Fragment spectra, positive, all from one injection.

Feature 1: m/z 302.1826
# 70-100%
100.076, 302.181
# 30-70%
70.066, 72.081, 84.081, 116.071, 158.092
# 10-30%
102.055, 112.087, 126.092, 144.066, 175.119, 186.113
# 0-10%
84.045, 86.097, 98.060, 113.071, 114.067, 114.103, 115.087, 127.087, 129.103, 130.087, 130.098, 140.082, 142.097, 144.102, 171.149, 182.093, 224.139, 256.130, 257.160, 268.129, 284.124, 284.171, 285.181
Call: Level 4: C12H23N5O4 | [M+H]+. Retention 159 s.
Peak assignments: 302.181 precursor | 257.160 C11H21N4O3+ (CH3NO lost) | 256.130 C11H18N3O4+ (CH6N2 lost) | 224.139 C11H18N3O2+ (CH6N2O2 lost) | 186.113 C9H16NO3+ | 182.093 C8H12N3O2+ | 175.119 C6H15N4O2+ | 171.149 C9H19N2O+ | 158.092 C6H12N3O2+ | 144.102 C7H14NO2+ | 144.066 C6H10NO3+ | 142.097 C6H12N3O+ | 140.082 C6H10N3O+ | 130.098 C5H12N3O+ | 130.087 C6H12NO2+ | 129.103 C6H13N2O+ | 127.087 C6H11N2O+ | 126.092 C7H12NO+ | 116.071 C5H10NO2+ | 115.087 C5H11N2O+ | 114.103 C5H12N3+ | 114.067 C4H8N3O+ | 112.087 C5H10N3+ | 102.055 C4H8NO2+ | 100.076 C5H10NO+ | 86.097 C5H12N+ | 84.081 C5H10N+ | 84.045 C4H6NO+ | 72.081 C4H10N+ | 70.066 C4H8N+

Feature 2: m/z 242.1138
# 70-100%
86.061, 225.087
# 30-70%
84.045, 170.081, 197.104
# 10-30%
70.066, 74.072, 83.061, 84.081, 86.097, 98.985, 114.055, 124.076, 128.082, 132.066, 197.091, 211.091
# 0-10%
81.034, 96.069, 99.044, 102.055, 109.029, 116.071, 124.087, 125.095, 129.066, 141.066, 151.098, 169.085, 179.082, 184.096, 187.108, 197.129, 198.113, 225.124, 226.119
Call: Tentative composition C10H16N3O4+. Confidence 0.85. Retention 173 s.
Peak assignments: 225.087 C10H13N2O4+ (NH3 lost) | 187.108 C8H15N2O3+ (C2HNO lost) | 179.082 C9H11N2O2+ (CH5NO2 lost) | 170.081 C8H12NO3+ (C2H4N2O lost) | 141.066 C6H9N2O2+ | 132.066 C5H10NO3+ | 129.066 C5H9N2O2+ | 128.082 C5H10N3O+ | 124.076 C7H10NO+ | 116.071 C5H10NO2+ | 114.055 C5H8NO2+ | 109.029 C6H5O2+ | 99.044 C5H7O2+ | 86.097 C5H12N+ | 86.061 C4H8NO+ | 84.081 C5H10N+ | 84.045 C4H6NO+ | 83.061 C4H7N2+ | 81.034 C5H5O+ | 70.066 C4H8N+

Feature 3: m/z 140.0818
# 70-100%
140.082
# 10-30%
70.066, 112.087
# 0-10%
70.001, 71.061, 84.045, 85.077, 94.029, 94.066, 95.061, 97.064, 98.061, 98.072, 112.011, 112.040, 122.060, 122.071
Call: Composition C6H10N3O+; not identified further. Confidence 1.00. Retention 124 s.
Peak assignments: 140.082 precursor | 112.087 C5H10N3+ (CO lost) | 98.072 C4H8N3+ (C2H2O lost) | 95.061 C5H7N2+ (CH3NO lost) | 94.029 C5H4NO+ (CH6N2 lost) | 71.061 C3H7N2+ (C3H3NO lost) | 70.066 C4H8N+ (C2H2N2O lost)

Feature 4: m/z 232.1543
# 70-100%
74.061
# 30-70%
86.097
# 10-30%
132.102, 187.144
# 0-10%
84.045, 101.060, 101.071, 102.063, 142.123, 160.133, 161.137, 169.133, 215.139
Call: Composition C11H22NO4+; not identified further. Class: Carboxylic acids and derivatives. Confidence 1.00. Retention 183 s.
Peak assignments: 132.102 C6H14NO2+ | 101.060 C5H9O2+ | 86.097 C5H12N+ | 74.061 C3H8NO+

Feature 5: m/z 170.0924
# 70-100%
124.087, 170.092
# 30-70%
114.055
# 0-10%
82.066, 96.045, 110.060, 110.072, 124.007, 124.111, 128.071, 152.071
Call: Composition C7H12N3O2+; not identified further. Confidence 1.00. Retention 128 s.
Peak assignments: 170.092 precursor | 128.071 C6H10NO2+ (CH2N2 lost) | 124.087 C6H10N3+ (CH2O2 lost) | 114.055 C5H8NO2+ (C2H4N2 lost) | 110.060 C6H8NO+ (CH4N2O lost) | 96.045 C5H6NO+ (C2H6N2O lost)

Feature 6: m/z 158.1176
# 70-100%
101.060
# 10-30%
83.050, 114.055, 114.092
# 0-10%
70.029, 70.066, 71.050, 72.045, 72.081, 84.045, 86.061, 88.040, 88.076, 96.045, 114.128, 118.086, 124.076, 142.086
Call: Composition C8H16NO2+; not identified further. Confidence 1.00. Retention 121 s.
Peak assignments: 142.086 C7H12NO2+ (CH4 lost) | 114.128 C7H16N+ (CO2 lost) | 114.092 C6H12NO+ (C2H4O lost) | 114.055 C5H8NO2+ (C3H8 lost) | 101.060 C5H9O2+ (C3H7N lost) | 88.076 C4H10NO+ (C4H6O lost) | 86.061 C4H8NO+ (C4H8O lost) | 84.045 C4H6NO+ (C4H10O lost) | 83.050 C5H7O+ (C3H9NO lost) | 71.050 C4H7O+ (C4H9NO lost) | 70.066 C4H8N+ (C4H8O2 lost)

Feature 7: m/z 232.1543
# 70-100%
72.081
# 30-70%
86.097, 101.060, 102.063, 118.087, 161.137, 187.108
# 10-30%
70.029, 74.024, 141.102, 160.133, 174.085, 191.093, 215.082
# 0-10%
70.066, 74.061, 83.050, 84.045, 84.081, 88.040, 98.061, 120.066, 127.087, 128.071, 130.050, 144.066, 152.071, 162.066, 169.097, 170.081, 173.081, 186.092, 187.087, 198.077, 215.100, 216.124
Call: Composition C11H22NO4+; not identified further. Confidence 0.96. Retention 146 s.
Peak assignments: 216.124 C10H18NO4+ (CH4 lost) | 173.081 C8H13O4+ (C3H9N lost) | 160.133 C8H18NO2+ (C3H4O2 lost) | 152.071 C8H10NO2+ (C3H12O2 lost) | 144.066 C6H10NO3+ (C5H12O lost) | 130.050 C5H8NO3+ | 128.071 C6H10NO2+ | 120.066 C4H10NO3+ | 118.087 C5H12NO2+ | 101.060 C5H9O2+ | 88.040 C3H6NO2+ | 86.097 C5H12N+ | 84.081 C5H10N+ | 84.045 C4H6NO+ | 83.050 C5H7O+ | 74.061 C3H8NO+ | 74.024 C2H4NO2+ | 72.081 C4H10N+ | 70.066 C4H8N+ | 70.029 C3H4NO+

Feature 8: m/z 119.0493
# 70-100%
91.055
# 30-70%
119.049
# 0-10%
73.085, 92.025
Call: Composition C8H7O+; not identified further. Possibly formed in the source. Confidence 0.99. Retention 126 s.
Peak assignments: 119.049 precursor | 91.055 C7H7+ (CO lost)

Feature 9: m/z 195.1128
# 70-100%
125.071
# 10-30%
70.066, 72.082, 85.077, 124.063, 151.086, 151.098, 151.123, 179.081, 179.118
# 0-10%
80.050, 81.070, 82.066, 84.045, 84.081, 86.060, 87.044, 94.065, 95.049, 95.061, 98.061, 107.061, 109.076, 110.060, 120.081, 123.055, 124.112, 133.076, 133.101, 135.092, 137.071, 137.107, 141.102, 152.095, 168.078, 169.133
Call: Composition C10H15N2O2+; not identified further. Confidence 0.96. Retention 149 s.
Peak assignments: 179.081 C9H11N2O2+ (CH4 lost) | 151.123 C9H15N2+ (CO2 lost) | 151.086 C8H11N2O+ (C2H4O lost) | 137.107 C8H13N2+ (C2H2O2 lost) | 137.071 C7H9N2O+ (C3H6O lost) | 135.092 C8H11N2+ (C2H4O2 lost) | 133.076 C8H9N2+ (C2H6O2 lost) | 125.071 C6H9N2O+ (C4H6O lost) | 124.063 C6H8N2O+• | 123.055 C6H7N2O+ (C4H8O lost) | 109.076 C6H9N2+ (C4H6O2 lost) | 98.061 C5H8NO+ (C5H7NO lost) | 95.061 C5H7N2+ | 85.077 C4H9N2+ | 82.066 C5H8N+ | 81.070 C6H9+ | 72.082 C4H10N+ | 70.066 C4H8N+

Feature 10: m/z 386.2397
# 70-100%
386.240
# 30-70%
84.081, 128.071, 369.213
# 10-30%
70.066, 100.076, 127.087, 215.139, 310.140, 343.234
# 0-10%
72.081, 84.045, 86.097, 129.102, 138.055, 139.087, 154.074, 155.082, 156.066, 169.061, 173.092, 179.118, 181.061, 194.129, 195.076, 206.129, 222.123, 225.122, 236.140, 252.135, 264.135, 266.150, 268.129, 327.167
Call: Composition C17H32N5O5+; not identified further. Confidence 0.98. Retention 119 s.
Peak assignments: 386.240 precursor | 369.213 C17H29N4O5+ (NH3 lost) | 343.234 C16H31N4O4+ (HNCO lost) | 327.167 C14H23N4O5+ (C3H9N lost) | 268.129 C12H18N3O4+ | 252.135 C12H18N3O3+ | 222.123 C11H16N3O2+ | 215.139 C10H19N2O3+ | 181.061 C8H9N2O3+ | 173.092 C7H13N2O3+ | 156.066 C7H10NO3+ | 154.074 C7H10N2O2+• | 138.055 C7H8NO2+ | 128.071 C6H10NO2+ | 127.087 C6H11N2O+ | 100.076 C5H10NO+ | 84.081 C5H10N+ | 72.081 C4H10N+ | 70.066 C4H8N+

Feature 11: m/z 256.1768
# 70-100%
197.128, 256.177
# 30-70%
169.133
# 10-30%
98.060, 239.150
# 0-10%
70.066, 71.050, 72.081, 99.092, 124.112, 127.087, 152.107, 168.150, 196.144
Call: Ion C11H22N5O2+, likely [M+H]+ of C11H21N5O2; structure open. Class: Carboxylic acids and derivatives. Confidence 0.99. Retention 185 s.
Peak assignments: 256.177 precursor | 239.150 C11H19N4O2+ (NH3 lost) | 197.128 C10H17N2O2+ (CH5N3 lost) | 169.133 C9H17N2O+ (C2H5N3O lost) | 152.107 C9H14NO+ | 127.087 C6H11N2O+ | 124.112 C8H14N+ | 98.060 C5H8NO+ | 72.081 C4H10N+
Structure candidates for C11H21N5O2 [M+H]+, most likely first: 20% CC(C)C1NC(=O)C(CCCNC(=N)N)NC1=O (in silico) | 80% none of these

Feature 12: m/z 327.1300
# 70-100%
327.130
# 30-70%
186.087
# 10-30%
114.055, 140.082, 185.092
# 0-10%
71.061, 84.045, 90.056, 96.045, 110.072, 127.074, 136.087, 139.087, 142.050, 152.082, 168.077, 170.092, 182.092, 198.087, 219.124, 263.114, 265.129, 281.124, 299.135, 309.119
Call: Composition C13H19N4O6+; not identified further. Confidence 0.95. Retention 127 s.
Peak assignments: 327.130 precursor | 309.119 C13H17N4O5+ (H2O lost) | 299.135 C12H19N4O5+ (CO lost) | 281.124 C12H17N4O4+ (CH2O2 lost) | 265.129 C12H17N4O3+ (CH2O3 lost) | 263.114 C12H15N4O3+ (CH2O2 + H2O lost) | 219.124 C11H15N4O+ | 198.087 C8H12N3O3+ | 186.087 C7H12N3O3+ | 185.092 C8H13N2O3+ | 168.077 C7H10N3O2+ | 152.082 C7H10N3O+ | 142.050 C6H8NO3+ | 140.082 C6H10N3O+ | 139.087 C7H11N2O+ | 114.055 C5H8NO2+ | 90.056 C3H8NO2+ | 84.045 C4H6NO+

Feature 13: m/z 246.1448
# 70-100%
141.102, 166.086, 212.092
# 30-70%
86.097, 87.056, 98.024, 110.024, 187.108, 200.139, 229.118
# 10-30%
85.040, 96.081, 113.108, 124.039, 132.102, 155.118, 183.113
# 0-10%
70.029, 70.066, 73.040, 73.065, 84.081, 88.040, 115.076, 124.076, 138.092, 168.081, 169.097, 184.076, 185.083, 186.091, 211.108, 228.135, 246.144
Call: Ion C10H20N3O4+, likely [M+H]+ of C10H19N3O4; structure open. Class: Carboxylic acids and derivatives. Confidence 0.99. Retention 174 s.
Peak assignments: 246.144 precursor | 229.118 C10H17N2O4+ (NH3 lost) | 200.139 C9H18N3O2+ (CH2O2 lost) | 187.108 C8H15N2O3+ (C2H5NO lost) | 183.113 C9H15N2O2+ (CH5NO2 lost) | 169.097 C8H13N2O2+ (C2H7NO2 lost) | 166.086 C9H12NO2+ (CH8N2O2 lost) | 155.118 C8H15N2O+ (C2H5NO3 lost) | 141.102 C7H13N2O+ | 132.102 C6H14NO2+ | 124.039 C6H6NO2+ | 115.076 C6H11O2+ | 113.108 C6H13N2+ | 110.024 C5H4NO2+ | 98.024 C4H4NO2+ | 96.081 C6H10N+ | 87.056 C3H7N2O+ | 86.097 C5H12N+ | 85.040 C3H5N2O+ | 84.081 C5H10N+ | 70.029 C3H4NO+
Structure candidates for C10H19N3O4 [M+H]+, most likely first: 18% Asparaginyl-Isoleucine, CCC(C)C(NC(=O)C(N)CC(N)=O)C(=O)O | 4% Asn-Leu, CC(C)CC(NC(=O)C(N)CC(N)=O)C(=O)O | 78% none of these

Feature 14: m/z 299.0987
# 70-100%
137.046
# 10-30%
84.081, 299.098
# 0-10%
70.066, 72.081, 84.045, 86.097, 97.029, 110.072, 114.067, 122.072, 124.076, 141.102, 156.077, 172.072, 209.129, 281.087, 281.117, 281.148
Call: Tentative composition C11H15N4O6+. Confidence 0.57. Retention 146 s.
Peak assignments: 299.098 precursor | 156.077 C6H10N3O2+ | 137.046 C5H5N4O+ | 114.067 C4H8N3O+ | 110.072 C5H8N3+ | 86.097 C5H12N+ | 84.081 C5H10N+ | 70.066 C4H8N+

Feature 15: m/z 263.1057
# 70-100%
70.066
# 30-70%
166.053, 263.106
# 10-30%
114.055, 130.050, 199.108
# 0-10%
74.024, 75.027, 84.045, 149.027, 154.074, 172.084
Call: Ion C10H19N2O4S+, likely [M+H]+ of C10H18N2O4S; structure open. Class: Carboxylic acids and derivatives. Confidence 0.98. Retention 132 s.
Peak assignments: 263.106 precursor | 199.108 C9H15N2O3+ (CH4OS lost) | 166.053 C5H12NO3S+ (C5H7NO lost) | 130.050 C5H8NO3+ | 114.055 C5H8NO2+ | 74.024 C2H4NO2+ | 70.066 C4H8N+
Structure candidates for C10H18N2O4S [M+H]+, most likely first: 21% CS(=O)CCC(NC(=O)C1CCCN1)C(=O)O (in silico) | 79% none of these

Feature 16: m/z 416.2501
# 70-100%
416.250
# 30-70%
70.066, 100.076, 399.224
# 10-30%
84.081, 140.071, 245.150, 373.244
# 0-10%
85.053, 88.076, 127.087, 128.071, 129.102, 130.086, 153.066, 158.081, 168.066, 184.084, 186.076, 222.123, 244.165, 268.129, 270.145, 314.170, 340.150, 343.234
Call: Ion C18H34N5O6+, likely [M+H]+ of C18H33N5O6; structure open. Confidence 0.74. Retention 134 s.
Peak assignments: 416.250 precursor | 399.224 C18H31N4O6+ (NH3 lost) | 373.244 C17H33N4O5+ (HNCO lost) | 343.234 C16H31N4O4+ (C2H3NO2 lost) | 245.150 C11H21N2O4+ | 244.165 C11H22N3O3+ | 168.066 C8H10NO3+ | 158.081 C7H12NO3+ | 140.071 C7H10NO2+ | 127.087 C6H11N2O+ | 100.076 C5H10NO+ | 88.076 C4H10NO+ | 84.081 C5H10N+ | 70.066 C4H8N+

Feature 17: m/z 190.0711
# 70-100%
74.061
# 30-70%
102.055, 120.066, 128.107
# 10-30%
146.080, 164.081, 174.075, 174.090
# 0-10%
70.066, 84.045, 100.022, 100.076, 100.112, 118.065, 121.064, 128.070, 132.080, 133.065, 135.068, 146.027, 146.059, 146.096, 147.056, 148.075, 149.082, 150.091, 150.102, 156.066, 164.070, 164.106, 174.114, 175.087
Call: Composition C7H12NO5+; not identified further. Class: Carboxylic acids and derivatives. Confidence 1.00. Retention 164 s.
Peak assignments: 120.066 C4H10NO3+ (C3H2O2 lost) | 102.055 C4H8NO2+ (C3H4O3 lost) | 100.076 C5H10NO+ (C2H2O4 lost) | 84.045 C4H6NO+ | 74.061 C3H8NO+

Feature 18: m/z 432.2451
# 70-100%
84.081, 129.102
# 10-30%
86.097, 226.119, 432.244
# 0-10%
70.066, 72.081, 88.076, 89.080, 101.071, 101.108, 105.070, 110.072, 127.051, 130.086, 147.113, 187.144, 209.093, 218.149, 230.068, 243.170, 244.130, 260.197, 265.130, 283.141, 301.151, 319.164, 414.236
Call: Ion C18H34N5O7+, likely [M+H]+ of C18H33N5O7; structure open. Class: Polypeptides. Confidence 0.97. Retention 172 s.
Peak assignments: 432.244 precursor | 414.236 C18H32N5O6+ (H2O lost) | 283.141 C12H19N4O4+ | 260.197 C12H26N3O3+ | 226.119 C10H16N3O3+ | 218.149 C9H20N3O3+ | 209.093 C10H13N2O3+ | 147.113 C6H15N2O2+ | 129.102 C6H13N2O+ | 127.051 C5H7N2O2+ | 110.072 C5H8N3+ | 88.076 C4H10NO+ | 86.097 C5H12N+ | 84.081 C5H10N+ | 72.081 C4H10N+ | 70.066 C4H8N+

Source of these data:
MS platform: Q Exactive
Study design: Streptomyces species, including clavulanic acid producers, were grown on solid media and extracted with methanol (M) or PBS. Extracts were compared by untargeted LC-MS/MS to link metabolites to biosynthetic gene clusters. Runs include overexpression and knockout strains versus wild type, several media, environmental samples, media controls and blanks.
Sample: run type: medium control; medium: SY; extract: methanol
Data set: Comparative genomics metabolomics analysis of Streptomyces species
